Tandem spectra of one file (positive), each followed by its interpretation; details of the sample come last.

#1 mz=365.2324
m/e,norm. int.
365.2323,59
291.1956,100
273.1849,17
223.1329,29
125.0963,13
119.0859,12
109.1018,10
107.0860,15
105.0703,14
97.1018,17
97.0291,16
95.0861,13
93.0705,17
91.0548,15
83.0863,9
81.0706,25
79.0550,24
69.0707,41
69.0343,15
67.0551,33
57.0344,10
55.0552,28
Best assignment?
Composition C21H33O5+; not identified further. Estimated probability 0.99. Energy setting: 27.5.
Assigned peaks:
- 55.0552 = C4H7+
- 57.0344 = C3H5O+
- 67.0551 = C5H7+
- 69.0343 = C4H5O+
- 69.0707 = C5H9+
- 79.0550 = C6H7+
- 81.0706 = C6H9+
- 83.0863 = C6H11+
- 91.0548 = C7H7+
- 93.0705 = C7H9+
- 95.0861 = C7H11+
- 97.0291 = C5H5O2+
- 97.1018 = C7H13+
- 105.0703 = C8H9+
- 107.0860 = C8H11+
- 109.1018 = C8H13+
- 119.0859 = C9H11+
- 125.0963 = C8H13O+
- 223.1329 = C13H19O3+ (loss of C8H14O2)
- 273.1849 = C18H25O2+ (loss of C3H8O3)
- 291.1956 = C18H27O3+ (loss of C3H6O2)
- 365.2323 = C21H33O5+ (precursor)

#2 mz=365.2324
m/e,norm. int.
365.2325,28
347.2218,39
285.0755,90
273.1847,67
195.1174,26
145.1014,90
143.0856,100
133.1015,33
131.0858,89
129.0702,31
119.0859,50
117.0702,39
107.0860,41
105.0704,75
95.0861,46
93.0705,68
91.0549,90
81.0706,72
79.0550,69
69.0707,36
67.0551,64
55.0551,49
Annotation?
Composition C21H33O5+; not identified further. Estimated probability 1.00. Energy setting: 27.5.
Assigned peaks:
- 55.0551 = C4H7+
- 67.0551 = C5H7+
- 69.0707 = C5H9+
- 79.0550 = C6H7+
- 81.0706 = C6H9+
- 91.0549 = C7H7+
- 93.0705 = C7H9+
- 95.0861 = C7H11+
- 105.0704 = C8H9+
- 107.0860 = C8H11+
- 117.0702 = C9H9+
- 119.0859 = C9H11+
- 129.0702 = C10H9+
- 131.0858 = C10H11+
- 133.1015 = C10H13+
- 143.0856 = C11H11+
- 145.1014 = C11H13+
- 195.1174 = C15H15+ (loss of C6H18O5)
- 273.1847 = C18H25O2+ (loss of C3H8O3)
- 347.2218 = C21H31O4+ (loss of H2O)
- 365.2325 = C21H33O5+ (precursor)

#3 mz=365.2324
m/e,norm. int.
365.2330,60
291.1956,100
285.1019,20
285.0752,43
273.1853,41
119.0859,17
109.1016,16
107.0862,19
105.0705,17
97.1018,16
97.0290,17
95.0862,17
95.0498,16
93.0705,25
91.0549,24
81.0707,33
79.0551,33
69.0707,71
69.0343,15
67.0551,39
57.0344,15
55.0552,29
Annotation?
Composition C21H33O5+; not identified further. Estimated probability 0.99. Energy setting: 27.5.
Assigned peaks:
- 55.0552 = C4H7+
- 57.0344 = C3H5O+
- 67.0551 = C5H7+
- 69.0343 = C4H5O+
- 69.0707 = C5H9+
- 79.0551 = C6H7+
- 81.0707 = C6H9+
- 91.0549 = C7H7+
- 93.0705 = C7H9+
- 95.0498 = C6H7O+
- 95.0862 = C7H11+
- 97.0290 = C5H5O2+
- 97.1018 = C7H13+
- 105.0705 = C8H9+
- 107.0862 = C8H11+
- 109.1016 = C8H13+
- 119.0859 = C9H11+
- 273.1853 = C18H25O2+ (loss of C3H8O3)
- 291.1956 = C18H27O3+ (loss of C3H6O2)
- 365.2330 = C21H33O5+ (precursor)

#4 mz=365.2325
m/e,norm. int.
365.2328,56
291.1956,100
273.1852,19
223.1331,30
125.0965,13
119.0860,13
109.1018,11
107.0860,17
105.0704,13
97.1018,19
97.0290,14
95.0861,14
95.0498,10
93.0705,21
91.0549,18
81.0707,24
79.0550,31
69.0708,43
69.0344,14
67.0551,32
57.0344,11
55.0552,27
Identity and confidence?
Composition C21H33O5+; not identified further. Estimated probability 0.99. Energy setting: 27.5.
Assigned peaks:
- 55.0552 = C4H7+
- 57.0344 = C3H5O+
- 67.0551 = C5H7+
- 69.0344 = C4H5O+
- 69.0708 = C5H9+
- 79.0550 = C6H7+
- 81.0707 = C6H9+
- 91.0549 = C7H7+
- 93.0705 = C7H9+
- 95.0498 = C6H7O+
- 95.0861 = C7H11+
- 97.0290 = C5H5O2+
- 97.1018 = C7H13+
- 105.0704 = C8H9+
- 107.0860 = C8H11+
- 109.1018 = C8H13+
- 119.0860 = C9H11+
- 125.0965 = C8H13O+
- 223.1331 = C13H19O3+ (loss of C8H14O2)
- 273.1852 = C18H25O2+ (loss of C3H8O3)
- 291.1956 = C18H27O3+ (loss of C3H6O2)
- 365.2328 = C21H33O5+ (precursor)

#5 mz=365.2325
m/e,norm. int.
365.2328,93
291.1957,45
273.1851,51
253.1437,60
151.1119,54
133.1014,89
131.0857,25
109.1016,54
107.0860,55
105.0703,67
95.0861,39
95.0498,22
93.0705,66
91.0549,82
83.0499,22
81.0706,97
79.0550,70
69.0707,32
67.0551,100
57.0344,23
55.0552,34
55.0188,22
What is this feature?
Composition C21H33O5+; not identified further. Estimated probability 1.00. Energy setting: 27.5.
Assigned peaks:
- 55.0188 = C3H3O+
- 55.0552 = C4H7+
- 57.0344 = C3H5O+
- 67.0551 = C5H7+
- 69.0707 = C5H9+
- 79.0550 = C6H7+
- 81.0706 = C6H9+
- 83.0499 = C5H7O+
- 91.0549 = C7H7+
- 93.0705 = C7H9+
- 95.0498 = C6H7O+
- 95.0861 = C7H11+
- 105.0703 = C8H9+
- 107.0860 = C8H11+
- 109.1016 = C8H13+
- 131.0857 = C10H11+
- 133.1014 = C10H13+
- 151.1119 = C10H15O+
- 253.1437 = C14H21O4+ (loss of C7H12O)
- 273.1851 = C18H25O2+ (loss of C3H8O3)
- 291.1957 = C18H27O3+ (loss of C3H6O2)
- 365.2328 = C21H33O5+ (precursor)

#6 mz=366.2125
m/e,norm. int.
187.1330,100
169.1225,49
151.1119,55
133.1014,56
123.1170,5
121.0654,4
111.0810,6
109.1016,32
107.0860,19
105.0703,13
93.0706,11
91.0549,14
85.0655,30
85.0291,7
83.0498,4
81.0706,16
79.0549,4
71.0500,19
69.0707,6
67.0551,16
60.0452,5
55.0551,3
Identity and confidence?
Ion C16H32NO8+, likely [M+NH4]+ of C16H28O8; structure open. Estimated probability 0.99. Energy setting: 27.5.
Assigned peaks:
- 67.0551 = C5H7+
- 69.0707 = C5H9+
- 71.0500 = C4H7O+
- 79.0549 = C6H7+
- 81.0706 = C6H9+
- 85.0291 = C4H5O2+
- 85.0655 = C5H9O+
- 91.0549 = C7H7+
- 93.0706 = C7H9+
- 105.0703 = C8H9+
- 107.0860 = C8H11+
- 109.1016 = C8H13+
- 111.0810 = C7H11O+
- 123.1170 = C9H15+
- 133.1014 = C10H13+
- 151.1119 = C10H15O+
- 169.1225 = C10H17O2+ (loss of C6H15NO6)
- 187.1330 = C10H19O3+ (loss of C6H13NO5)

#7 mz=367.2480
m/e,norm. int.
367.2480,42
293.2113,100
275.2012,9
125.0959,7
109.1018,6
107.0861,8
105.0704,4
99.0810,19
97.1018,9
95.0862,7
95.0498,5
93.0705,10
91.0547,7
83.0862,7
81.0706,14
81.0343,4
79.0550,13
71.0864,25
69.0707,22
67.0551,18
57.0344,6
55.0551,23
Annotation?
Composition C21H35O5+; not identified further. Estimated probability 0.96. Energy setting: 27.5.
Assigned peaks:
- 55.0551 = C4H7+
- 57.0344 = C3H5O+
- 67.0551 = C5H7+
- 69.0707 = C5H9+
- 71.0864 = C5H11+
- 79.0550 = C6H7+
- 81.0343 = C5H5O+
- 81.0706 = C6H9+
- 83.0862 = C6H11+
- 91.0547 = C7H7+
- 93.0705 = C7H9+
- 95.0498 = C6H7O+
- 95.0862 = C7H11+
- 97.1018 = C7H13+
- 99.0810 = C6H11O+
- 105.0704 = C8H9+
- 107.0861 = C8H11+
- 109.1018 = C8H13+
- 125.0959 = C8H13O+
- 275.2012 = C18H27O2+ (loss of C3H8O3)
- 293.2113 = C18H29O3+ (loss of C3H6O2)
- 367.2480 = C21H35O5+ (precursor)

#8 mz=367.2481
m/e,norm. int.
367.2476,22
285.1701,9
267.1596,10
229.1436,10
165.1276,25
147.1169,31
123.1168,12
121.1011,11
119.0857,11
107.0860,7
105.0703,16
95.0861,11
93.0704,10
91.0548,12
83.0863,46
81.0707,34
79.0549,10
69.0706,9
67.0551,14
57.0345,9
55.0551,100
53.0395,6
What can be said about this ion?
Composition C21H35O5+; not identified further. Estimated probability 0.92. Energy setting: 27.5.
Assigned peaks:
- 53.0395 = C4H5+
- 55.0551 = C4H7+
- 57.0345 = C3H5O+
- 67.0551 = C5H7+
- 69.0706 = C5H9+
- 79.0549 = C6H7+
- 81.0707 = C6H9+
- 83.0863 = C6H11+
- 91.0548 = C7H7+
- 93.0704 = C7H9+
- 95.0861 = C7H11+
- 105.0703 = C8H9+
- 107.0860 = C8H11+
- 119.0857 = C9H11+
- 121.1011 = C9H13+
- 123.1168 = C9H15+
- 147.1169 = C11H15+
- 165.1276 = C11H17O+
- 229.1436 = C12H21O4+ (loss of C9H14O)
- 267.1596 = C15H23O4+ (loss of C6H12O)
- 285.1701 = C15H25O5+ (loss of C6H10)
- 367.2476 = C21H35O5+ (precursor)

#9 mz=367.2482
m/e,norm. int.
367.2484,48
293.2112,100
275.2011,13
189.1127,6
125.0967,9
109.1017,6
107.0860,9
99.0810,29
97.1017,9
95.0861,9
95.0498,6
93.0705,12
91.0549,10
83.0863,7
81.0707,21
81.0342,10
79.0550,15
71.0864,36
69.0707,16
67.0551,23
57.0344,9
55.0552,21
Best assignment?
Composition C21H35O5+; not identified further. Estimated probability 0.96. Energy setting: 27.5.
Assigned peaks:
- 55.0552 = C4H7+
- 57.0344 = C3H5O+
- 67.0551 = C5H7+
- 69.0707 = C5H9+
- 71.0864 = C5H11+
- 79.0550 = C6H7+
- 81.0342 = C5H5O+
- 81.0707 = C6H9+
- 83.0863 = C6H11+
- 91.0549 = C7H7+
- 93.0705 = C7H9+
- 95.0498 = C6H7O+
- 95.0861 = C7H11+
- 97.1017 = C7H13+
- 99.0810 = C6H11O+
- 107.0860 = C8H11+
- 109.1017 = C8H13+
- 125.0967 = C8H13O+
- 189.1127 = C9H17O4+ (loss of C12H18O)
- 275.2011 = C18H27O2+ (loss of C3H8O3)
- 293.2112 = C18H29O3+ (loss of C3H6O2)
- 367.2484 = C21H35O5+ (precursor)

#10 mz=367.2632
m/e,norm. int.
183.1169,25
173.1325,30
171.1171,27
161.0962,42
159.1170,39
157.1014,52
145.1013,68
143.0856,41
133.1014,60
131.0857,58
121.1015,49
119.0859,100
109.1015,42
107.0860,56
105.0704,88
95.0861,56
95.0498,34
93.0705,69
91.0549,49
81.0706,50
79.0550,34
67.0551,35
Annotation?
Composition C25H35O2+; not identified further. Class: Prenol lipids. Estimated probability 0.99. Energy setting: 27.5.
Assigned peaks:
- 67.0551 = C5H7+
- 79.0550 = C6H7+
- 81.0706 = C6H9+
- 91.0549 = C7H7+
- 93.0705 = C7H9+
- 95.0498 = C6H7O+
- 95.0861 = C7H11+
- 105.0704 = C8H9+
- 107.0860 = C8H11+
- 109.1015 = C8H13+
- 119.0859 = C9H11+
- 121.1015 = C9H13+
- 131.0857 = C10H11+
- 133.1014 = C10H13+
- 143.0856 = C11H11+
- 145.1013 = C11H13+
- 157.1014 = C12H13+
- 159.1170 = C12H15+
- 161.0962 = C11H13O+
- 171.1171 = C13H15+ (loss of C12H20O2)
- 173.1325 = C13H17+ (loss of C12H18O2)
- 183.1169 = C14H15+ (loss of C11H20O2)

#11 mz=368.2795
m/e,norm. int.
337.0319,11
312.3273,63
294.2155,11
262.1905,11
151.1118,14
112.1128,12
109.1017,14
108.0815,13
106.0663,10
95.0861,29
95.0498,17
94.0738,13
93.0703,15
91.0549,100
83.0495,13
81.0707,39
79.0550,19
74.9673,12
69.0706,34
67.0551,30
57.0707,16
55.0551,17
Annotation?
Composition C21H38NO4+; not identified further. Estimated probability 0.98. Energy setting: 27.5.
Assigned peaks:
- 55.0551 = C4H7+
- 57.0707 = C4H9+
- 67.0551 = C5H7+
- 69.0706 = C5H9+
- 79.0550 = C6H7+
- 81.0707 = C6H9+
- 83.0495 = C5H7O+
- 91.0549 = C7H7+
- 93.0703 = C7H9+
- 95.0498 = C6H7O+
- 95.0861 = C7H11+
- 106.0663 = C7H8N+
- 108.0815 = C7H10N+
- 109.1017 = C8H13+
- 112.1128 = C7H14N+
- 151.1118 = C10H15O+

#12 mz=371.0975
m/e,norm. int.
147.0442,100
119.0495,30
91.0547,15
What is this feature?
Ion formula probably C16H19O10+. Estimated probability 0.79. Energy setting: 27.5.
Assigned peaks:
- 91.0547 = C7H7+
- 119.0495 = C8H7O+
- 147.0442 = C9H7O2+

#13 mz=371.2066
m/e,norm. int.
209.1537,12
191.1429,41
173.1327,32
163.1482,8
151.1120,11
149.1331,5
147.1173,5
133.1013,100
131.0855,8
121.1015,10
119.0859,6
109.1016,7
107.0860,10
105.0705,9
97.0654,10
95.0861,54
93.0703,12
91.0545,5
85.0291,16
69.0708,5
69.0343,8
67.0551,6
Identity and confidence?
Ion C19H31O7+, likely [M+H]+ of C19H30O7; structure open. Class: Prenol lipids. Estimated probability 0.84. Energy setting: 27.5.
Assigned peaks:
- 67.0551 = C5H7+
- 69.0343 = C4H5O+
- 69.0708 = C5H9+
- 85.0291 = C4H5O2+
- 91.0545 = C7H7+
- 93.0703 = C7H9+
- 95.0861 = C7H11+
- 97.0654 = C6H9O+
- 105.0705 = C8H9+
- 107.0860 = C8H11+
- 109.1016 = C8H13+
- 119.0859 = C9H11+
- 121.1015 = C9H13+
- 131.0855 = C10H11+
- 133.1013 = C10H13+
- 147.1173 = C11H15+
- 149.1331 = C11H17+
- 151.1120 = C10H15O+
- 163.1482 = C12H19+
- 173.1327 = C13H17+ (loss of C6H14O7)
- 191.1429 = C13H19O+ (loss of C6H12O6)
- 209.1537 = C13H21O2+ (loss of C6H10O5)

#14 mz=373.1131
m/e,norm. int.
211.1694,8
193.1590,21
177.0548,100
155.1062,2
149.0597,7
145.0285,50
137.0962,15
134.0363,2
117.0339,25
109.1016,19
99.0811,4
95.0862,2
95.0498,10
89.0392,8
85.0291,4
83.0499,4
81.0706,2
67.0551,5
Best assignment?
Ion C16H21O10+, likely [M+H]+ of C16H20O10; structure open. Estimated probability 0.99. Energy setting: 27.5.
Assigned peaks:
- 67.0551 = C5H7+
- 83.0499 = C5H7O+
- 85.0291 = C4H5O2+
- 89.0392 = C7H5+
- 95.0498 = C6H7O+
- 99.0811 = C6H11O+
- 109.1016 = C8H13+
- 117.0339 = C8H5O+
- 137.0962 = C9H13O+
- 145.0285 = C9H5O2+
- 149.0597 = C9H9O2+
- 177.0548 = C10H9O3+ (loss of C6H12O7)

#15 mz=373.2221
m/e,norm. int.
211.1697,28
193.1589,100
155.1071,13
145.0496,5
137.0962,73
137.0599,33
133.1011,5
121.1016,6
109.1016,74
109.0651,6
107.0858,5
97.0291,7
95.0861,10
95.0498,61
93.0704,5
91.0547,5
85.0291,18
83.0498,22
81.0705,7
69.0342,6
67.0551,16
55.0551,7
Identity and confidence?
Ion C19H33O7+, likely [M+H]+ of C19H32O7; structure open. Estimated probability 0.95. Energy setting: 27.5.
Assigned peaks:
- 55.0551 = C4H7+
- 67.0551 = C5H7+
- 69.0342 = C4H5O+
- 81.0705 = C6H9+
- 83.0498 = C5H7O+
- 85.0291 = C4H5O2+
- 91.0547 = C7H7+
- 93.0704 = C7H9+
- 95.0498 = C6H7O+
- 95.0861 = C7H11+
- 97.0291 = C5H5O2+
- 107.0858 = C8H11+
- 109.0651 = C7H9O+
- 109.1016 = C8H13+
- 121.1016 = C9H13+
- 133.1011 = C10H13+
- 137.0599 = C8H9O2+
- 137.0962 = C9H13O+
- 145.0496 = C6H9O4+
- 155.1071 = C9H15O2+
- 193.1589 = C13H21O+ (loss of C6H12O6)
- 211.1697 = C13H23O2+ (loss of C6H10O5)

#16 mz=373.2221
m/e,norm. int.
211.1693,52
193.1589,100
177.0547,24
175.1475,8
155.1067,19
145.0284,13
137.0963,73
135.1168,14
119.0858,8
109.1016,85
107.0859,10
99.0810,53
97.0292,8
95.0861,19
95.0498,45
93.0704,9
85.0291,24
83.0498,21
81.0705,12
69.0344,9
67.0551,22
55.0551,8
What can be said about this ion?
Ion C19H33O7+, likely [M+H]+ of C19H32O7; structure open. Estimated probability 0.94. Energy setting: 27.5.
Assigned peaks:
- 55.0551 = C4H7+
- 67.0551 = C5H7+
- 69.0344 = C4H5O+
- 81.0705 = C6H9+
- 83.0498 = C5H7O+
- 85.0291 = C4H5O2+
- 93.0704 = C7H9+
- 95.0498 = C6H7O+
- 95.0861 = C7H11+
- 97.0292 = C5H5O2+
- 99.0810 = C6H11O+
- 107.0859 = C8H11+
- 109.1016 = C8H13+
- 119.0858 = C9H11+
- 135.1168 = C10H15+
- 137.0963 = C9H13O+
- 145.0284 = C9H5O2+
- 155.1067 = C9H15O2+
- 175.1475 = C13H19+ (loss of C6H14O7)
- 177.0547 = C10H9O3+ (loss of C9H24O4)
- 193.1589 = C13H21O+ (loss of C6H12O6)
- 211.1693 = C13H23O2+ (loss of C6H10O5)

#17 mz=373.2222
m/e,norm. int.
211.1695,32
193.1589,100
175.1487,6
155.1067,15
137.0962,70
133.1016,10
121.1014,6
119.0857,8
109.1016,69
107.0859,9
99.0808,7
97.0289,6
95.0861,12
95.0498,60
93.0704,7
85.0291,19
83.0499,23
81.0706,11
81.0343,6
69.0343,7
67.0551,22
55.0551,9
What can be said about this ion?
Ion C19H33O7+, likely [M+H]+ of C19H32O7; structure open. Estimated probability 0.95. Energy setting: 27.5.
Assigned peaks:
- 55.0551 = C4H7+
- 67.0551 = C5H7+
- 69.0343 = C4H5O+
- 81.0343 = C5H5O+
- 81.0706 = C6H9+
- 83.0499 = C5H7O+
- 85.0291 = C4H5O2+
- 93.0704 = C7H9+
- 95.0498 = C6H7O+
- 95.0861 = C7H11+
- 97.0289 = C5H5O2+
- 99.0808 = C6H11O+
- 107.0859 = C8H11+
- 109.1016 = C8H13+
- 119.0857 = C9H11+
- 121.1014 = C9H13+
- 133.1016 = C10H13+
- 137.0962 = C9H13O+
- 155.1067 = C9H15O2+
- 175.1487 = C13H19+ (loss of C6H14O7)
- 193.1589 = C13H21O+ (loss of C6H12O6)
- 211.1695 = C13H23O2+ (loss of C6H10O5)

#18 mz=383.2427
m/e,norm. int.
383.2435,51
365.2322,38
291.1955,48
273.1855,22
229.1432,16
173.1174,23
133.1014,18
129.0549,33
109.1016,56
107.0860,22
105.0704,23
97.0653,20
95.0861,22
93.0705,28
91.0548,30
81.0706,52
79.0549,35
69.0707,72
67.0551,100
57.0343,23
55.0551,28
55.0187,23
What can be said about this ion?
Composition C21H35O6+; not identified further. Estimated probability 1.00. Energy setting: 27.5.
Assigned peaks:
- 55.0187 = C3H3O+
- 55.0551 = C4H7+
- 57.0343 = C3H5O+
- 67.0551 = C5H7+
- 69.0707 = C5H9+
- 79.0549 = C6H7+
- 81.0706 = C6H9+
- 91.0548 = C7H7+
- 93.0705 = C7H9+
- 95.0861 = C7H11+
- 97.0653 = C6H9O+
- 105.0704 = C8H9+
- 107.0860 = C8H11+
- 109.1016 = C8H13+
- 129.0549 = C6H9O3+
- 133.1014 = C10H13+
- 173.1174 = C9H17O3+
- 229.1432 = C12H21O4+ (loss of C9H14O2)
- 273.1855 = C18H25O2+ (loss of C3H10O4)
- 291.1955 = C18H27O3+ (loss of C3H8O3)
- 365.2322 = C21H33O5+ (loss of H2O)
- 383.2435 = C21H35O6+ (precursor)

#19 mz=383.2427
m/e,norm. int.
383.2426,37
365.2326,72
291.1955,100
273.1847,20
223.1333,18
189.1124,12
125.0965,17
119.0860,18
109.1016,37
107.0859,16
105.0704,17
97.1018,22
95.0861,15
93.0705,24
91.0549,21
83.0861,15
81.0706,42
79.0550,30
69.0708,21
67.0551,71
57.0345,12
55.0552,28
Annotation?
Composition C21H35O6+; not identified further. Estimated probability 1.00. Energy setting: 27.5.
Assigned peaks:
- 55.0552 = C4H7+
- 57.0345 = C3H5O+
- 67.0551 = C5H7+
- 69.0708 = C5H9+
- 79.0550 = C6H7+
- 81.0706 = C6H9+
- 83.0861 = C6H11+
- 91.0549 = C7H7+
- 93.0705 = C7H9+
- 95.0861 = C7H11+
- 97.1018 = C7H13+
- 105.0704 = C8H9+
- 107.0859 = C8H11+
- 109.1016 = C8H13+
- 119.0860 = C9H11+
- 125.0965 = C8H13O+
- 189.1124 = C9H17O4+ (loss of C12H18O2)
- 223.1333 = C13H19O3+ (loss of C8H16O3)
- 273.1847 = C18H25O2+ (loss of C3H10O4)
- 291.1955 = C18H27O3+ (loss of C3H8O3)
- 365.2326 = C21H33O5+ (loss of H2O)
- 383.2426 = C21H35O6+ (precursor)

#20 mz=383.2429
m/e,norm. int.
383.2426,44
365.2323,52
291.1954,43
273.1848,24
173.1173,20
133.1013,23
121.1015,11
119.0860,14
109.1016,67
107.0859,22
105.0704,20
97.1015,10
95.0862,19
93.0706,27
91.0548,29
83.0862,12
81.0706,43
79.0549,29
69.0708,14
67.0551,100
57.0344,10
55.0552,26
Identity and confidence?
Composition C21H35O6+; not identified further. Estimated probability 1.00. Energy setting: 27.5.
Assigned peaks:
- 55.0552 = C4H7+
- 57.0344 = C3H5O+
- 67.0551 = C5H7+
- 69.0708 = C5H9+
- 79.0549 = C6H7+
- 81.0706 = C6H9+
- 83.0862 = C6H11+
- 91.0548 = C7H7+
- 93.0706 = C7H9+
- 95.0862 = C7H11+
- 97.1015 = C7H13+
- 105.0704 = C8H9+
- 107.0859 = C8H11+
- 109.1016 = C8H13+
- 119.0860 = C9H11+
- 121.1015 = C9H13+
- 133.1013 = C10H13+
- 173.1173 = C9H17O3+
- 273.1848 = C18H25O2+ (loss of C3H10O4)
- 291.1954 = C18H27O3+ (loss of C3H8O3)
- 365.2323 = C21H33O5+ (loss of H2O)
- 383.2426 = C21H35O6+ (precursor)

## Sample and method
Organism listed for the study: Robinia pseudoacacia
Mass spectrometer: Q Exactive
Title: Reference metabolome of Robinia pseudoacacia, several tissues, redundant spectra removed
